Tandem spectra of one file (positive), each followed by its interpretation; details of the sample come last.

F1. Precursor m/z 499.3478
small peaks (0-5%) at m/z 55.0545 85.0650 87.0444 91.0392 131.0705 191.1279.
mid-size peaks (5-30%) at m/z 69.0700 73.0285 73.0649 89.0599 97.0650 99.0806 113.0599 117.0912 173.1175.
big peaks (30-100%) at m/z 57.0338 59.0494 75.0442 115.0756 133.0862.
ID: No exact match. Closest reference: PPG (9), CC(O)COC(C)COC(C)COC(C)COC(C)COC(C)COC(C)COC(C)COC(C)CO ([M+H]+ 541.3946), shifted by -42.0470 (-C3H6). (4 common, 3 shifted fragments) So [M+H]+ of C24H50O10. The scaffold is a hypothesis. Observed at 16.4 min.
Peak assignments: 57.0338: C3H5O+; 59.0494: C3H7O+; 73.0285: C3H5O2+; 75.0442: C3H7O2+; 99.0806: C6H11O+; 115.0756: C6H11O2+; 117.0912: C6H13O2+; 133.0862: C6H13O3+; 191.1279: C9H19O4+

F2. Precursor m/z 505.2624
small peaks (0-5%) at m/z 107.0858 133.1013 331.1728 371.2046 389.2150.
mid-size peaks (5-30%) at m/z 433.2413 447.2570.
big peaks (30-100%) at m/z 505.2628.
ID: C22H42NaO11+; most likely C22H42O11 as [M+Na]+. No structure assigned. Likely class: Carboxylic acids and derivatives. Observed at 16.4 min.
Peak assignments: 331.1728: C14H28NaO7+; 371.2046: C17H32NaO7+; 389.2150: C17H34NaO8+; 433.2413: C19H38NaO9+ loss of C3H4O2; 447.2570: C20H40NaO9+ loss of C2H2O2; 505.2628: C22H42NaO11+ (precursor)
Structure candidates for C22H42O11 [M+Na]+, most likely first: C=CCOCCOCCOCCOCCOCCOCCOCCOCCOCCC(=O)O, p=0.42; CCCCCC(=O)OCCOCCOCCOCCOCCOCCOCCOCC(=O)O, p=0.17; O=C(O)CCOCCOCCOCCOCCOCCOCCOCCOC1CCCCO1, p=0.08; something else, p=0.33

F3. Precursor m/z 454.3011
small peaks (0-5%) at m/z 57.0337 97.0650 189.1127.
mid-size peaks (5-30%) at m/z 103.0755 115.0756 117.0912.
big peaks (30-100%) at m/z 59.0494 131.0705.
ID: Tentative composition C21H44NO9+. Observed at 16.5 min.
Peak assignments: 59.0494: C3H7O+; 103.0755: C5H11O2+; 115.0756: C6H11O2+; 117.0912: C6H13O2+; 131.0705: C6H11O3+

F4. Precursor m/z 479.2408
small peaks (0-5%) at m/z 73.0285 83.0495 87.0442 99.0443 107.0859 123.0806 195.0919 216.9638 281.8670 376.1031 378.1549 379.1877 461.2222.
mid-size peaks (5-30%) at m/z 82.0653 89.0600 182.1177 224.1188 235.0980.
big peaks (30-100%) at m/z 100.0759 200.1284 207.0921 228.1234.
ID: C25H31N6O4+; most likely C25H30N6O4 as [M+H]+. No structure assigned. Observed at 14.2 min.
Peak assignments: 82.0653: C5H8N+; 83.0495: C5H7O+; 100.0759: C5H10NO+; 182.1177: C10H16NO2+; 200.1284: C10H18NO3+; 207.0921: C14H11N2+; 224.1188: C14H14N3+; 228.1234: C11H18NO4+; 235.0980: C14H11N4+

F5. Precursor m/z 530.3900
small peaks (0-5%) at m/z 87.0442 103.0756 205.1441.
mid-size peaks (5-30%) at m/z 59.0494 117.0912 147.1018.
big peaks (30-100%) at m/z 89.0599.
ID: C25H56NO10+; most likely C25H52O10 as [M+NH4]+. No structure assigned. Observed at 17.0 min.
Peak assignments: 59.0494: C3H7O+; 87.0442: C4H7O2+; 89.0599: C4H9O2+; 117.0912: C6H13O2+; 147.1018: C7H15O3+
Structure candidates for C25H52O10 [M+NH4]+, most likely first: CC(CO)OCC(C)OCC(C)OCC(C)OCC(C)OCC(C)OCC(C)OCCOCCO (in silico), p=0.08; COCC(O)COC(C)COC(C)COC(C)COC(C)COC(C)COC(C)COC(C)CO, p=0.03; something else, p=0.89

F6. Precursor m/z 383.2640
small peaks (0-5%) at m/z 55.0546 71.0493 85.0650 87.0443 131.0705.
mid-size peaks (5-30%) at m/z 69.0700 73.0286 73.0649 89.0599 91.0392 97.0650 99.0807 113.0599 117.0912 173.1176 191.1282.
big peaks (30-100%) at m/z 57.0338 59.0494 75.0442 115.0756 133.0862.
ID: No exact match. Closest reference: PPG (7), CC(O)COC(C)COC(C)COC(C)COC(C)COC(C)COC(C)CO ([M+H]+ 425.3109), shifted by -42.0470 (-C3H6). 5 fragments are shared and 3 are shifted. Formula C18H38O8, [M+H]+. Treat the relationship as a lead only. Observed at 14.8 min.
Peak assignments: 57.0338: C3H5O+; 59.0494: C3H7O+; 73.0286: C3H5O2+; 75.0442: C3H7O2+; 89.0599: C4H9O2+; 99.0807: C6H11O+; 115.0756: C6H11O2+; 117.0912: C6H13O2+; 133.0862: C6H13O3+; 191.1282: C9H19O4+

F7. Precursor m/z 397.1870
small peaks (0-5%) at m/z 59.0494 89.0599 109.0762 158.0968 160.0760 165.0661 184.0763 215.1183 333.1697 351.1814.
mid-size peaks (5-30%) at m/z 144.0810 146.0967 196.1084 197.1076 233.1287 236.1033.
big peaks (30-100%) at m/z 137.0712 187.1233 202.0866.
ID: C21H25N4O4+; most likely C21H24N4O4 as [M+H]+. No structure assigned. Likely class: Carboxylic acids and derivatives. Observed at 15.4 min.
Peak assignments: 59.0494: C3H7O+; 137.0712: C7H9N2O+; 144.0810: C10H10N+; 146.0967: C10H12N+; 165.0661: C8H9N2O2+; 187.1233: C12H15N2+; 196.1084: C9H14N3O2+; 197.1076: C13H13N2+; 202.0866: C12H12NO2+; 233.1287: C13H17N2O2+; 236.1033: C11H14N3O3+

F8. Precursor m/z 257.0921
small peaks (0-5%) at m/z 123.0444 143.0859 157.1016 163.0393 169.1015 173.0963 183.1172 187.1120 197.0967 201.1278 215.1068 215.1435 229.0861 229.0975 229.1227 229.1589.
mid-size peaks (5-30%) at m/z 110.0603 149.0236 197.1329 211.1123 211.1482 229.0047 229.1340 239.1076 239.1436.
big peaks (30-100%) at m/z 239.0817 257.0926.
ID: C14H13N2O3+; most likely C14H12N2O3 as [M+H]+. No structure assigned. Observed at 14.6 min.
Peak assignments: 110.0603: C6H8NO+; 123.0444: C7H7O2+; 149.0236: C8H5O3+; 239.0817: C14H11N2O2+ loss of H2O; 257.0926: C14H13N2O3+ (precursor)

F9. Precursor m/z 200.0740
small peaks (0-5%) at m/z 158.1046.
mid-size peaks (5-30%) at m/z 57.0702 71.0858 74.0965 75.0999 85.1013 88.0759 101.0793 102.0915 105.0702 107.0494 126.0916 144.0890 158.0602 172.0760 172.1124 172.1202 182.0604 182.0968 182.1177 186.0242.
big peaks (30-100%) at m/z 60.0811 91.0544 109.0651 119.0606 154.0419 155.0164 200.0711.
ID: C9H14NO2S+; most likely C9H13NO2S as [M+H]+. No structure assigned. Likely class: Benzene and substituted derivatives. Observed at 15.0 min.
Peak assignments: 57.0702: C4H9+; 60.0811: C3H10N+; 71.0858: C5H11+; 85.1013: C6H13+; 88.0759: C4H10NO+; 91.0544: C7H7+; 102.0915: C5H12NO+ loss of C4H2OS; 105.0702: C8H9+ loss of CH5NO2S; 107.0494: C7H7O+ loss of C2H7NOS; 109.0651: C7H9O+ loss of C2H5NOS; 126.0916: C7H12NO+ loss of C2H2OS; 155.0164: C7H7O2S+ loss of C2H7N

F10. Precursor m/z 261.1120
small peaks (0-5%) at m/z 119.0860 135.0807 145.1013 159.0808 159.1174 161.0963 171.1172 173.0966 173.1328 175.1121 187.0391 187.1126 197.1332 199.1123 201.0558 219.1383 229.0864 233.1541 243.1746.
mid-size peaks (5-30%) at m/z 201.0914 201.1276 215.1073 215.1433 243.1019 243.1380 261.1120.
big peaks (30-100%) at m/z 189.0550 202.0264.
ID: The ion is C15H17O4+. Likely class: Coumarins and derivatives. Observed at 14.8 min.
Peak assignments: 173.0966: C12H13O+ loss of C3H4O3; 173.1328: C13H17+ loss of C2O4; 189.0550: C11H9O3+ loss of C4H8O; 201.0914: C13H13O2+ loss of C2H4O2; 215.1073: C14H15O2+ loss of CH2O2; 243.1019: C15H15O3+ loss of H2O; 261.1120: C15H17O4+ (precursor)

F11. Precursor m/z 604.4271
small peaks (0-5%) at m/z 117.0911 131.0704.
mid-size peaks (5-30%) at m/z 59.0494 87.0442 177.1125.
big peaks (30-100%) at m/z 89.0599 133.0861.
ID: C28H62NO12+; most likely C28H58O12 as [M+NH4]+. No structure assigned. Likely class: Organooxygen compounds. Observed at 16.7 min.
Peak assignments: 59.0494: C3H7O+; 87.0442: C4H7O2+; 89.0599: C4H9O2+; 117.0911: C6H13O2+; 131.0704: C6H11O3+; 133.0861: C6H13O3+; 177.1125: C8H17O4+
Structure candidates for C28H58O12 [M+NH4]+, most likely first: CC(CO)OCC(C)OCC(C)OCC(C)OCC(C)OCC(C)OCCOCCOCCOCCOCCO (in silico), p=0.09; CC(O)COC(C)COC(C)COC(C)COC(C)COC(C)COCCOCCOCCOCCOCCO (in silico), p=0.04; something else, p=0.87

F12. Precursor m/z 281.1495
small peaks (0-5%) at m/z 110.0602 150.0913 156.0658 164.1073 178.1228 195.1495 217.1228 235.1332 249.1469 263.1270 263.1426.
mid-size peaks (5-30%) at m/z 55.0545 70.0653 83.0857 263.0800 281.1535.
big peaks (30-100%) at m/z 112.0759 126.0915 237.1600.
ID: Tentative composition C14H21N2O4+. Observed at 14.7 min.
Peak assignments: 55.0545: C4H7+; 70.0653: C4H8N+; 83.0857: C6H11+; 112.0759: C6H10NO+; 126.0915: C7H12NO+; 237.1600: C13H21N2O2+ loss of CO2

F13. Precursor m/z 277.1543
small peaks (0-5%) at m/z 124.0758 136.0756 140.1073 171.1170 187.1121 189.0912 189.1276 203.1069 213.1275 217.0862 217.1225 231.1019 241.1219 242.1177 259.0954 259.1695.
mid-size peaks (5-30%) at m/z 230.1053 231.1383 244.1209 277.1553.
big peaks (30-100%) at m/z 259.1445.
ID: C15H21N2O3+; most likely C15H20N2O3 as [M+H]+. No structure assigned. Observed at 13.8 min.
Peak assignments: 217.1225: C14H17O2+ loss of CH4N2O; 244.1209: C14H16N2O2+•; 259.1445: C15H19N2O2+ loss of H2O; 277.1553: C15H21N2O3+ (precursor)

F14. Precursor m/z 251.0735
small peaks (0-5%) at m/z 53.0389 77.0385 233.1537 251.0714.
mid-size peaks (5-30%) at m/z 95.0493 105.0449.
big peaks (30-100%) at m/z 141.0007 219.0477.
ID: Tentative composition C13H15O3S+. Observed at 15.5 min.
Peak assignments: 95.0493: C6H7O+; 141.0007: C6H5O2S+; 219.0477: C12H11O2S+ loss of CH4O; 251.0714: C13H15O3S+ (precursor)

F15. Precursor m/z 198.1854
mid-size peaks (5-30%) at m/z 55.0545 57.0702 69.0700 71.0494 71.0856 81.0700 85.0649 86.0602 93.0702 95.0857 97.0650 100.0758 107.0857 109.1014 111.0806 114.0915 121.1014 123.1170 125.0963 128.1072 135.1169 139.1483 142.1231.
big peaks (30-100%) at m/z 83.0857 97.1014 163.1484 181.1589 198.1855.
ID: Level 3: related to the [M+H-H2O]+ ion of 12-Hydroxy lauric acid, O=C(O)CCCCCCCCCCCO, with +HN -O (-0.9840 Da). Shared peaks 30, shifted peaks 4. Ion formula C12H24NO+. Likely change: O replaced by NH (such as acid to amide). Observed at 17.0 min.
Peak assignments: 55.0545: C4H7+; 57.0702: C4H9+; 69.0700: C5H9+; 71.0494: C4H7O+; 71.0856: C5H11+; 81.0700: C6H9+; 83.0857: C6H11+; 85.0649: C5H9O+; 93.0702: C7H9+; 95.0857: C7H11+; 97.0650: C6H9O+; 97.1014: C7H13+; 100.0758: C5H10NO+ loss of C7H14; 107.0857: C8H11+ loss of C4H13NO; 109.1014: C8H13+ loss of C4H11NO; 111.0806: C7H11O+ loss of C5H13N; 114.0915: C6H12NO+ loss of C6H12; 121.1014: C9H13+ loss of C3H11NO; 123.1170: C9H15+ loss of C3H9NO; 125.0963: C8H13O+ loss of C4H11N; 128.1072: C7H14NO+ loss of C5H10; 135.1169: C10H15+ loss of C2H9NO; 139.1483: C10H19+ loss of C2H5NO; 142.1231: C8H16NO+ loss of C4H8; 163.1484: C12H19+ loss of H2O + NH3; 181.1589: C12H21O+ loss of NH3; 198.1855: C12H24NO+ (precursor)

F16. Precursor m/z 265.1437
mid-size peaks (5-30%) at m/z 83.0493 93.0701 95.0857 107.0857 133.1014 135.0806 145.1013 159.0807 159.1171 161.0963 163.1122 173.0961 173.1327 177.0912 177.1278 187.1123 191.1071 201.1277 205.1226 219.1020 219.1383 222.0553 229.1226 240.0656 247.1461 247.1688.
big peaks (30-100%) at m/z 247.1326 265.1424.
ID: The ion is C15H21O4+. Observed at 14.4 min.
Peak assignments: 83.0493: C5H7O+; 93.0701: C7H9+; 95.0857: C7H11+; 107.0857: C8H11+; 133.1014: C10H13+; 135.0806: C9H11O+; 145.1013: C11H13+; 159.0807: C11H11O+; 159.1171: C12H15+; 161.0963: C11H13O+; 163.1122: C11H15O+; 173.0961: C12H13O+ loss of C3H8O3; 173.1327: C13H17+ loss of C2H4O4; 177.0912: C11H13O2+ loss of C4H8O2; 177.1278: C12H17O+ loss of C3H4O3; 187.1123: C13H15O+ loss of C2H6O3; 191.1071: C12H15O2+ loss of C3H6O2; 201.1277: C14H17O+ loss of CH2O2 + H2O; 205.1226: C13H17O2+ loss of C2H4O2; 219.1020: C13H15O3+ loss of C2H6O; 219.1383: C14H19O2+ loss of CH2O2; 229.1226: C15H17O2+ loss of 2 H2O; 247.1326: C15H19O3+ loss of H2O; 265.1424: C15H21O4+ (precursor)

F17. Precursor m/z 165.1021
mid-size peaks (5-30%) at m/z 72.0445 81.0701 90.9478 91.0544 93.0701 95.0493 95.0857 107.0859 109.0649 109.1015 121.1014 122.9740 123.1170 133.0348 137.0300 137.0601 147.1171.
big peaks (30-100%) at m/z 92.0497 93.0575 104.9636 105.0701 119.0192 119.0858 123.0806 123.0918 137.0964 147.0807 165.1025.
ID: C9H13N2O+; most likely C9H12N2O as [M+H]+. No structure assigned. Observed at 14.5 min.
Peak assignments: 72.0445: C3H6NO+ loss of C6H7N; 81.0701: C6H9+ loss of C3H4N2O; 91.0544: C7H7+ loss of C2H6N2O; 92.0497: C6H6N+ loss of C3H7NO; 93.0575: C6H7N+•; 93.0701: C7H9+ loss of C2H4N2O; 95.0493: C6H7O+ loss of C3H6N2; 95.0857: C7H11+ loss of C2H2N2O; 105.0701: C8H9+ loss of CH4N2O; 107.0859: C8H11+ loss of CH2N2O; 109.0649: C7H9O+ loss of C2H4N2; 109.1015: C8H13+ loss of CN2O; 123.0806: C8H11O+ loss of CH2N2; 123.0918: C7H11N2+ loss of C2H2O; 165.1025: C9H13N2O+ (precursor)

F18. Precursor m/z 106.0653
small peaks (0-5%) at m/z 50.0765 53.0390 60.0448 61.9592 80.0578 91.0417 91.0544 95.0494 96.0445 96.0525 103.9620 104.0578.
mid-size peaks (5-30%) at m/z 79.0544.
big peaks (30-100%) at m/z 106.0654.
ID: The ion is C7H8N+. Observed at 14.1 min.
Peak assignments: 53.0390: C4H5+ loss of C3H3N; 79.0544: C6H7+ loss of HCN; 106.0654: C7H8N+ (precursor)

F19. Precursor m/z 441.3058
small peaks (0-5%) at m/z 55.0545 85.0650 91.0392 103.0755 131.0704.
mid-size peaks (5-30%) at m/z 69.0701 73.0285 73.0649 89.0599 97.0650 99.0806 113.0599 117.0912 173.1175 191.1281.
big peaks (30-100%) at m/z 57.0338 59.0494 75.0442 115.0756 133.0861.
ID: C21H45O9+; most likely C21H44O9 as [M+H]+. No structure assigned. Observed at 15.8 min.
Peak assignments: 55.0545: C4H7+; 57.0338: C3H5O+; 59.0494: C3H7O+; 69.0701: C5H9+; 73.0285: C3H5O2+; 73.0649: C4H9O+; 75.0442: C3H7O2+; 89.0599: C4H9O2+; 91.0392: C3H7O3+; 97.0650: C6H9O+; 99.0806: C6H11O+; 113.0599: C6H9O2+; 115.0756: C6H11O2+; 117.0912: C6H13O2+; 133.0861: C6H13O3+; 173.1175: C9H17O3+; 191.1281: C9H19O4+
Structure candidates for C21H44O9 [M+H]+, most likely first: CC(O)COC(C)COCC(COCC(C)OCC(C)O)OCC(C)OCC(C)O, p=0.13; CC(CO)OCC(C)OCC(C)OCC(C)OCC(C)OCC(C)OCC(O)CO, p=0.12; CC(O)COC(CO)COC(C)COC(C)COC(C)COC(C)COC(C)CO (in silico), p=0.05; CC(O)COC(C)COC(C)COC(C)COC(C)COC(C)COCC(O)CO, p=0.04; something else, p=0.66

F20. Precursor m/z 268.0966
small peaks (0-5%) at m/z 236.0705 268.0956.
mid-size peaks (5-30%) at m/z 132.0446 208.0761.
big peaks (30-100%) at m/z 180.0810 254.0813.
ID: The ion is C16H14NO3+. Observed at 14.0 min.
Peak assignments: 132.0446: C8H6NO+; 180.0810: C13H10N+ loss of C3H4O3; 208.0761: C14H10NO+ loss of C2H4O2; 254.0813: C15H12NO3+ loss of CH2; 268.0956: C16H14NO3+ (precursor)

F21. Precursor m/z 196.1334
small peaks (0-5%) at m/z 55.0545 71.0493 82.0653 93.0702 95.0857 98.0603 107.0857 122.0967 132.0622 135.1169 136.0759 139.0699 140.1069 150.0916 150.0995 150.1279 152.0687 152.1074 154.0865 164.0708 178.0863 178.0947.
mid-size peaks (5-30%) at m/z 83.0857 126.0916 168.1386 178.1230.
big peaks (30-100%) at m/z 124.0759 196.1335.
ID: The ion is C11H18NO2+. Observed at 13.8 min.
Peak assignments: 55.0545: C4H7+; 83.0857: C6H11+; 122.0967: C8H12N+ loss of C3H6O2; 124.0759: C7H10NO+ loss of C4H8O; 126.0916: C7H12NO+ loss of C4H6O; 140.1069: C8H14NO+ loss of C3H4O; 150.1279: C10H16N+ loss of CH2O2; 152.1074: C9H14NO+ loss of C2H4O; 168.1386: C10H18NO+ loss of CO; 178.1230: C11H16NO+ loss of H2O; 196.1335: C11H18NO2+ (precursor)

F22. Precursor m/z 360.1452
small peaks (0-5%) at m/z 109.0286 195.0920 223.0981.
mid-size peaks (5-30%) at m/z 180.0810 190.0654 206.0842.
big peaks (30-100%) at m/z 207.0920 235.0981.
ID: C20H18N5O2+; most likely C20H17N5O2 as [M+H]+. No structure assigned. Likely class: Benzene and substituted derivatives. Observed at 15.5 min.
Peak assignments: 180.0810: C13H10N+; 190.0654: C14H8N+; 207.0920: C14H11N2+; 235.0981: C14H11N4+

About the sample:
Mass spectrometer: Q Exactive HF
Run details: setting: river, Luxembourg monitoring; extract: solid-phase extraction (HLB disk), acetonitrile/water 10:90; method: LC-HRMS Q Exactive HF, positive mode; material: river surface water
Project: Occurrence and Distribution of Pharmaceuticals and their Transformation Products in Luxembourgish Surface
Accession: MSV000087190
